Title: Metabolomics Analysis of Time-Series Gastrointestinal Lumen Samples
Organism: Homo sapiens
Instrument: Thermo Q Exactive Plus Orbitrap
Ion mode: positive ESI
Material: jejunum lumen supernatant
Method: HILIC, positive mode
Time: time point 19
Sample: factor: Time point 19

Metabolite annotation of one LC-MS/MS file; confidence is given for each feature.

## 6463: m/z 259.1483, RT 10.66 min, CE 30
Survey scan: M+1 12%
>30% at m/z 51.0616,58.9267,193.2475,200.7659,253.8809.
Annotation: Unassigned.

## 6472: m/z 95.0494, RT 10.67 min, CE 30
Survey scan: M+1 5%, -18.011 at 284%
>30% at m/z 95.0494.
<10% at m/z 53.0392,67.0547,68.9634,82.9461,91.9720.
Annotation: Ion formula C6H7O+; adduct and structure open. Confidence 1.00.
Candidates, with the chance of each: Phenol, Oc1ccccc1 as [M+H]+ (16%) | bicyclo[2.2.0]hex-5-en-2-one, O=C1CC2C=CC12 as [M+H]+ (10%) | 5-Methylfurfuryl alcohol, Cc1ccc(CO)o1 as [M+H-H2O]+ (5%) | hex-3-en-5-yn-2-one, C#CC=CC(C)=O as [M+H]+ (4%) | something else (65%)
Assigned peaks: 95.0494 = C6H7O+ precursor | 67.0547 = C5H7+ (CO lost) | 53.0392 = C4H5+ (C2H2O lost)

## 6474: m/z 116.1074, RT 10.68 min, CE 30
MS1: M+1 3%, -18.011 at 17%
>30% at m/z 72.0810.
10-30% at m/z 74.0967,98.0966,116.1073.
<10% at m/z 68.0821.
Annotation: Ion formula C6H14NO+; adduct and structure open. Confidence 1.00.
Assigned peaks: 116.1073 = C6H14NO+ precursor | 98.0966 = C6H12N+ (H2O lost) | 74.0967 = C4H12N+ (C2H2O lost) | 72.0810 = C4H10N+ (C2H4O lost)

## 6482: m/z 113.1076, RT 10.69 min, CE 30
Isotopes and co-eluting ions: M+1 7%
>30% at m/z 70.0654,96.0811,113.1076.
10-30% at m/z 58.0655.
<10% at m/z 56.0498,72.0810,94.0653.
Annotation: Ion formula C6H13N2+; adduct and structure open. Confidence 1.00.
Assigned peaks: 113.1076 = C6H13N2+ precursor | 96.0811 = C6H10N+ (NH3 lost) | 72.0810 = C4H10N+ (C2H3N lost) | 70.0654 = C4H8N+ (C2H5N lost) | 58.0655 = C3H8N+ (C3H5N lost) | 56.0498 = C3H6N+ (C3H7N lost)

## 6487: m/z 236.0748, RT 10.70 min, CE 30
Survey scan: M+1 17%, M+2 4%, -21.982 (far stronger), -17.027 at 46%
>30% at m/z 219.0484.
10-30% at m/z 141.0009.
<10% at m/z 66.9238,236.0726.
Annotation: Ion formula C12H14NO2S+; adduct and structure open. Confidence 0.92.
Assigned peaks: 236.0726 = C12H14NO2S+ precursor | 219.0484 = C12H11O2S+ (NH3 lost) | 141.0009 = C6H5O2S+ (C6H9N lost)
